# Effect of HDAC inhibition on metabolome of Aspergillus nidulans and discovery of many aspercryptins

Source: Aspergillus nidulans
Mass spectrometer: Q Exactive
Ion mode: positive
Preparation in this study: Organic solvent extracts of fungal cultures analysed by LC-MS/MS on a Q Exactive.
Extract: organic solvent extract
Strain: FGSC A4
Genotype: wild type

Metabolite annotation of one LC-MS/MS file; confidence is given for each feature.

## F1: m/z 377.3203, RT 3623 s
57.0707	6	C4H9+
69.0706	22	C5H9+
71.0862	4	C5H11+
81.0705	5	C6H9+
83.0861	9	C6H11+
95.0860	5	C7H11+
97.1017	4	C7H13+
100.1126	4
109.1014	5	C8H13+
125.1326	4	C9H17+
149.0236	3
157.1012	10	C12H13+
159.1168	11	C12H15+
171.1171	4	C13H15+
197.1325	4	C15H17+
251.1794	10	C19H23+
253.1948	7
267.2685	3
293.2265	4	C22H29+ (loss of C6H12)
341.3047	11
342.3080	5
377.3202	100	C28H41+ precursor
-> The ion is C28H41+.
Ranked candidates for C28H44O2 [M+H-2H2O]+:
5,6-Epoxyergosterol, CC(C)C(C)C=CC(C)C1CCC2C3=CC4OC45CC(O)CCC5(C)C3CCC21C, p=0.06
CC(C)C(C)C=CC(C)C1CCC2C3=C(CCC21C)C1(C)CCC(O)CC1=CC3O (in silico), p=0.04
CC(C)C(C)C=CC(C)C1CCC2C3=C(CCC21C)C1(C)CCC(O)CC1(O)C=C3 (in silico), p=0.03
none of these, p=0.87

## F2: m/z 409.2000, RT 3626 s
69.0706	18	C5H9+
323.1275	100	C20H19O4+ (loss of C5H10O)
324.1309	5
335.1274	59	C21H19O4+ (loss of C4H10O)
336.1311	3
349.1432	16	C22H21O4+ (loss of C3H8O)
390.1778	3
391.1900	100	C25H27O4+ (loss of H2O)
391.3000	3
392.1935	7
-> Likely formula C25H28O5 ([M+H]+, ion C25H29O5+).
Ranked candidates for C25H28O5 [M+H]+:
C=C(C)C1COc2c(C)cc3oc4c(CCC(C)C)ccc(O)c4c(=O)c3c2C1O (in silico), p=0.07
Emericellin, CC(C)=CCOc1c(C)cc2oc3c(CC=C(C)C)ccc(O)c3c(=O)c2c1CO, p=0.05
none of these, p=0.88

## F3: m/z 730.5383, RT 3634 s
69.0454	4
69.0705	3
81.0705	5	C6H9+
89.0601	5
95.0859	7	C7H11+
109.1014	4	C8H13+
133.0858	3
184.0732	100	C5H15NO4P+
263.2368	3
309.2780	6
575.5029	12	C37H67O4+
589.5187	52	C38H69O4+
590.5217	8
-> The ion is C40H77NO8P+. Likely class: Glycerophospholipids.

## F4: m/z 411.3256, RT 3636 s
69.0706	31	C5H9+
83.0861	10	C6H11+
95.0860	6	C7H11+
109.1015	6	C8H13+
125.1326	6	C9H17+
173.0961	19	C12H13O+
175.1118	20	C12H15O+
191.1066	100	C12H15O2+
213.1273	7	C15H17O+
215.1430	11	C15H19O+
267.1743	5	C19H23O+
269.1899	5	C19H25O+
323.1274	6
323.2370	7	C23H31O+ (loss of C5H12O)
324.1311	21
325.1340	6
336.1310	14
392.1936	23
393.1963	7
393.3149	65	C28H41O+ (loss of H2O)
394.3187	7
411.3259	60	C28H43O2+ precursor
-> The ion is C28H43O2+.

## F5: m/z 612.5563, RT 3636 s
81.0704	5	C6H9+
83.0862	4	C6H11+
85.1017	4	C6H13+
95.0860	6	C7H11+
97.1017	4
109.1014	5	C8H13+
239.2372	6	C16H31O+
265.2524	7	C18H33O+
307.2628	6
312.2980	4
313.2735	34	C19H37O3+
339.2893	28	C21H39O3+
577.5188	100	C37H69O4+ (loss of H2O + NH3)
578.5220	14
-> Head-group and chain ions give diacylglycerol: DG 16:0_18:1, C37H70O5, [M+NH4]+.

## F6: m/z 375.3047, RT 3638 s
57.0707	2	C4H9+
69.0706	11	C5H9+
81.0705	2	C6H9+
83.0861	4	C6H11+
95.0860	3	C7H11+
97.1016	2	C7H13+
109.1015	2	C8H13+
123.1171	1	C9H15+
125.1328	1	C9H17+
157.1011	4	C12H13+
195.1170	1	C15H15+
209.1325	3	C16H17+
211.1480	1	C16H19+
223.1481	4	C17H19+
249.1637	19	C19H21+
250.1716	7	C19H22+•
251.1793	13	C19H23+
277.1952	2	C21H25+ (loss of C7H14)
291.2106	2	C22H27+ (loss of C6H12)
305.2263	2	C23H29+ (loss of C5H10)
341.3051	4
375.3044	100	C28H39+ precursor
-> The ion is C28H39+.

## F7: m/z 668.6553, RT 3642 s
59.0612	5
60.0452	50	C2H6NO+
95.0860	5	C7H11+
155.0191	5
171.0141	31
172.0131	9
173.0110	8
252.2683	5	C17H34N+
264.2686	45	C18H34N+
265.2527	16	C18H33O+
282.2791	72	C18H36NO+
300.2898	69	C18H38NO2+
311.2944	4	C20H39O2+
318.3003	30	C18H40NO3+
368.3888	20	C24H50NO+
391.3060	7
392.3084	11
393.3045	4
632.6339	17	C42H82NO2+ (loss of 2 H2O)
650.6445	100	C42H84NO3+ (loss of H2O)
651.6480	11
668.6553	5	C42H86NO4+ precursor
-> Likely formula C42H85NO4 ([M+H]+, ion C42H86NO4+). Likely class: Sphingolipids.

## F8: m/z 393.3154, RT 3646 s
57.0707	6	C4H9+
69.0706	37	C5H9+
83.0861	14	C6H11+
95.0860	4
109.1016	4
125.1326	7	C9H17+
149.0234	7
150.0267	4
157.1012	7	C12H13+
175.1118	10	C12H15O+
209.1326	4	C16H17+
223.1481	6	C17H19+
249.1637	40	C19H21+
250.1716	12	C19H22+•
251.1794	24	C19H23+
267.1742	10	C19H23O+
291.2105	7	C22H27+
305.2262	7	C23H29+ (loss of C5H12O)
336.1310	9
375.3044	100	C28H39+ (loss of H2O)
376.3078	9
393.3160	20	C28H41O+ precursor
-> The ion is C28H41O+.

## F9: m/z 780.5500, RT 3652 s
86.0970	12	C5H12N+
146.9818	29	C2H5NaO4P+
184.0734	100
219.1741	3
575.5035	8
597.4853	23
721.4757	6
780.5552	4	C42H80NNaO8P+ precursor
-> The ion is C42H80NNaO8P+. Likely class: Glycerophospholipids.

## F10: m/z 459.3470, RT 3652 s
57.0708	13	C4H9+
69.0706	100	C5H9+
83.0862	42	C6H11+
125.1327	39	C9H17+
133.1013	49	C10H13+
145.1012	13	C11H13+
147.1169	12	C11H15+
175.1119	17	C12H15O+
187.1482	14	C14H19+
207.1380	73	C13H19O2+
239.1794	15	C18H23+
257.1901	17	C18H25O+
257.2263	16	C19H29+
261.1850	15	C17H25O2+
285.1848	19	C19H25O2+
331.2631	15	C22H35O2+
363.3047	12	C27H39+ (loss of C2H8O4)
381.3152	29	C27H41O+ (loss of C2H6O3)
385.3100	17	C26H41O2+ (loss of C3H6O2)
409.3102	34	C28H41O2+ (loss of CH6O2)
427.3208	30	C28H43O3+ (loss of CH4O)
441.3363	13	C29H45O3+ (loss of H2O)
-> The ion is C29H47O4+.

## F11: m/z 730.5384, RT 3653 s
69.0707	3
81.0705	5	C6H9+
83.0861	4	C6H11+
89.0603	3
95.0860	6	C7H11+
97.1016	3
109.1016	5	C8H13+
123.1170	4
184.0734	100	C5H15NO4P+
263.2369	3
309.2785	4	C20H37O2+
575.5029	11	C37H67O4+
589.5193	53	C38H69O4+
590.5220	7
-> The ion is C40H77NO8P+. Likely class: Glycerophospholipids.

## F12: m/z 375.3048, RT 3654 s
57.0708	1	C4H9+
69.0706	9	C5H9+
83.0862	4	C6H11+
95.0861	1	C7H11+
109.1016	1	C8H13+
125.1327	1	C9H17+
157.1013	3	C12H13+
195.1169	1	C15H15+
197.1328	1	C15H17+
209.1325	2	C16H17+
211.1483	2	C16H19+
221.1325	1	C17H17+
223.1481	4	C17H19+
235.1479	1	C18H19+
249.1638	17	C19H21+
250.1717	7	C19H22+•
251.1795	13	C19H23+
263.1795	1	C20H23+
277.1954	2	C21H25+ (loss of C7H14)
291.2106	2	C22H27+ (loss of C6H12)
305.2265	2	C23H29+ (loss of C5H10)
375.3045	100	C28H39+ precursor
-> The ion is C28H39+.

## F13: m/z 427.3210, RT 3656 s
57.0707	11	C4H9+
69.0706	83	C5H9+
81.0705	62	C6H9+
83.0861	34	C6H11+
95.0860	14	C7H11+
107.0859	15	C8H11+
109.1015	13	C8H13+
121.1014	10	C9H13+
125.1326	17	C9H17+
135.1169	12	C10H15+
149.0449	15
161.1324	9	C12H17+
167.0555	42
191.1066	21	C12H15O2+
249.1636	17
251.1792	11	C19H23+
267.1743	23	C19H23O+
285.1848	29	C19H25O2+
375.3045	74
391.2993	25	C28H39O+ (loss of 2 H2O)
409.3100	53	C28H41O2+ (loss of H2O)
427.3205	100	C28H43O3+ precursor
-> The ion is C28H43O3+.

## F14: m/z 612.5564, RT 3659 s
71.0862	4	C5H11+
81.0705	6	C6H9+
83.0861	6	C6H11+
85.1018	4	C6H13+
89.0603	4
95.0860	9	C7H11+
97.1016	5	C7H13+
109.1015	6	C8H13+
123.1171	4	C9H15+
133.0863	3
239.2371	8	C16H31O+
265.2523	8	C18H33O+
307.2631	11	C20H35O2+
311.2945	9	C20H39O2+
312.2977	10
313.2736	42	C19H37O3+
314.2764	4
339.2893	33	C21H39O3+
355.0701	4
356.0699	4
577.5187	100	C37H69O4+ (loss of H2O + NH3)
578.5226	9
-> [M+NH4]+ of DG 16:0_18:1, C37H70O5 (rule-based lipid annotation).

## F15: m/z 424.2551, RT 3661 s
57.0707	3
71.0862	9	C5H11+
136.9725	28	C3H5O2S2+
164.9675	13	C4H5O3S2+
182.9780	100	C4H7O4S2+
-> Likely formula C20H38O4S2 ([M+NH4]+, ion C20H42NO4S2+).
Ranked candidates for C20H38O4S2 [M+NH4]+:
CCCCC(CC)COC(=O)CSSCC(=O)OCC(CC)CCCC, p=0.21
CC(C)CCCCCOC(=O)CSSCC(=O)OCCCCCC(C)C, p=0.07
octyl 2-[(2-octoxy-2-oxoethyl)disulfanyl]acetate, CCCCCCCCOC(=O)CSSCC(=O)OCCCCCCCC, p=0.04
CCCCCC(CC)OC(=O)CSSCC(=O)OC(CC)CCCCC, p=0.04
none of these, p=0.64

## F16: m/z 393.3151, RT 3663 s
57.0707	6	C4H9+
69.0706	39	C5H9+
83.0861	16	C6H11+
109.1014	4	C8H13+
125.1326	7	C9H17+
149.0233	8
150.0267	5
157.1012	7	C12H13+
175.1117	9	C12H15O+
209.1324	5	C16H17+
211.1481	4
223.1481	7	C17H19+
249.1636	40	C19H21+
250.1716	12	C19H22+•
251.1793	24	C19H23+
267.1741	12	C19H23O+
291.2105	7	C22H27+
305.2261	8	C23H29+ (loss of C5H12O)
336.1309	7
375.3043	100	C28H39+ (loss of H2O)
376.3078	7
393.3156	23	C28H41O+ precursor
-> The ion is C28H41O+.

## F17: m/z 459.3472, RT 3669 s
57.0707	14	C4H9+
69.0706	100	C5H9+
83.0861	44	C6H11+
125.1326	38	C9H17+
133.1012	45	C10H13+
145.1012	12	C11H13+
147.1168	14	C11H15+
175.1117	18	C12H15O+
187.1482	15	C14H19+
207.1379	67	C13H19O2+
239.1794	14	C18H23+
257.1898	19	C18H25O+
257.2261	13
261.1848	16	C17H25O2+
285.1848	19	C19H25O2+
309.2786	39	C20H37O2+
363.3045	13	C27H39+ (loss of C2H8O4)
381.3149	34	C27H41O+ (loss of C2H6O3)
385.3098	19	C26H41O2+ (loss of C3H6O2)
409.3101	33	C28H41O2+ (loss of CH6O2)
427.3206	30	C28H43O3+ (loss of CH4O)
441.3368	13	C29H45O3+ (loss of H2O)
-> The ion is C29H47O4+.

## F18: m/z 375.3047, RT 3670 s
57.0708	1	C4H9+
69.0706	9	C5H9+
81.0705	1	C6H9+
83.0861	4	C6H11+
95.0860	1	C7H11+
109.1016	1	C8H13+
125.1327	1	C9H17+
157.1012	3	C12H13+
195.1169	2	C15H15+
197.1325	1	C15H17+
209.1325	2	C16H17+
211.1483	1	C16H19+
223.1481	4	C17H19+
235.1481	1	C18H19+
249.1637	18	C19H21+
250.1716	7	C19H22+•
251.1794	14	C19H23+
263.1796	1	C20H23+
277.1950	2	C21H25+ (loss of C7H14)
291.2108	2	C22H27+ (loss of C6H12)
305.2267	2	C23H29+ (loss of C5H10)
375.3044	100	C28H39+ precursor
-> The ion is C28H39+.

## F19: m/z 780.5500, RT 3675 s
86.0971	11	C5H12N+
118.1228	4
146.9818	35	C2H5NaO4P+
184.0734	100
575.5031	9
597.4850	34
598.4887	4
601.4853	3
721.4784	7	C39H71NaO8P+ (loss of C3H9N)
780.5490	4	C42H80NNaO8P+ precursor
-> The ion is C42H80NNaO8P+.

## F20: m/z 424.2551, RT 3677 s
71.0863	9	C5H11+
136.9726	35	C3H5O2S2+
164.9675	16	C4H5O3S2+
182.9781	100	C4H7O4S2+
-> Likely formula C20H38O4S2 ([M+NH4]+, ion C20H42NO4S2+).
Ranked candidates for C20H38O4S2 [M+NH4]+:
CCCCC(CC)COC(=O)CSSCC(=O)OCC(CC)CCCC, p=0.21
CC(C)CCCCCOC(=O)CSSCC(=O)OCCCCCC(C)C, p=0.07
octyl 2-[(2-octoxy-2-oxoethyl)disulfanyl]acetate, CCCCCCCCOC(=O)CSSCC(=O)OCCCCCCCC, p=0.04
CCCCCC(CC)OC(=O)CSSCC(=O)OC(CC)CCCCC, p=0.04
none of these, p=0.64

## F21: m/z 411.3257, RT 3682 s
57.0707	9	C4H9+
67.0550	9	C5H7+
69.0706	46	C5H9+
81.0706	8	C6H9+
83.0861	19	C6H11+
109.1015	10	C8H13+
125.1326	10	C9H17+
132.9049	15
138.9684	15
173.0961	14	C12H13O+
175.1117	14	C12H15O+
184.9739	22
191.1066	77	C12H15O2+
269.1903	12	C19H25O+
324.1310	26
336.1311	12
353.2837	21	C25H37O+ (loss of C3H6O)
361.3101	10	C24H41O2+ (loss of C4H2)
392.1934	24
392.3029	9
393.3149	58	C28H41O+ (loss of H2O)
411.3260	100	C28H43O2+ precursor
-> Best ion formula, uncertain: C28H43O2+. Another ion of the same compound would help confirm this.

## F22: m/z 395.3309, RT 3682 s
57.0708	21	C4H9+
69.0706	100	C5H9+
81.0705	10	C6H9+
83.0862	45	C6H11+
85.1018	8	C6H13+
95.0859	10	C7H11+
109.1016	9	C8H13+
123.1169	8	C9H15+
125.1327	33	C9H17+
199.1484	9	C15H19+
211.1480	13	C16H19+
250.1674	8
251.1794	23	C19H23+
252.1827	8
253.1957	14	C19H25+
269.1903	13	C19H25O+
293.2266	12	C22H29+
307.2427	9	C23H31+ (loss of C5H12O)
311.2373	17	C22H31O+ (loss of C6H12)
376.3082	28
377.3199	26	C28H41+ (loss of H2O)
395.3319	35	C28H43O+ precursor
-> The ion is C28H43O+. Likely class: Steroids and steroid derivatives.

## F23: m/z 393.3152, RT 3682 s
57.0707	13	C4H9+
69.0706	45	C5H9+
71.0863	13	C5H11+
83.0861	21	C6H11+
89.0603	14
125.1327	8	C9H17+
133.0860	8
149.0234	45
150.0267	24
167.0341	8
173.0960	9	C12H13O+
175.1119	12	C12H15O+
223.1479	8	C17H19+
249.1637	37	C19H21+
250.1717	10
251.1794	22	C19H23+
267.1743	15	C19H23O+
324.1306	8
336.1308	21
375.3047	100	C28H39+ (loss of H2O)
376.3079	10
393.3171	52	C28H41O+ precursor
-> The ion is C28H41O+.

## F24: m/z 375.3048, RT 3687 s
57.0708	1	C4H9+
69.0706	9	C5H9+
81.0705	1	C6H9+
83.0862	5	C6H11+
95.0862	1	C7H11+
97.1017	1	C7H13+
109.1015	1	C8H13+
125.1327	2	C9H17+
157.1013	3	C12H13+
197.1325	1	C15H17+
209.1327	1	C16H17+
211.1480	1	C16H19+
213.1849	1
223.1482	4	C17H19+
235.1483	1	C18H19+
249.1639	19	C19H21+
250.1718	7	C19H22+•
251.1795	13	C19H23+
277.1957	1	C21H25+ (loss of C7H14)
291.2108	2	C22H27+ (loss of C6H12)
305.2263	2	C23H29+ (loss of C5H10)
375.3046	100	C28H39+ precursor
-> The ion is C28H39+.

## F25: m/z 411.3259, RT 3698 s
57.0707	4	C4H9+
67.0550	3	C5H7+
69.0706	22	C5H9+
81.0705	4	C6H9+
83.0861	12	C6H11+
95.0861	4	C7H11+
109.1016	5	C8H13+
125.1327	7	C9H17+
132.9050	13
147.1168	3	C11H15+
175.1118	5	C12H15O+
191.1066	23	C12H15O2+
269.1901	7	C19H25O+
283.2420	4	C21H31+
285.1852	4	C19H25O2+
287.2002	5
324.1304	7
336.1318	3
341.2474	4	C23H33O2+ (loss of C5H10)
392.1940	8
393.3152	18	C28H41O+ (loss of H2O)
411.3258	100	C28H43O2+ precursor
-> Precursor ion composition C28H43O2+; no structure assigned.
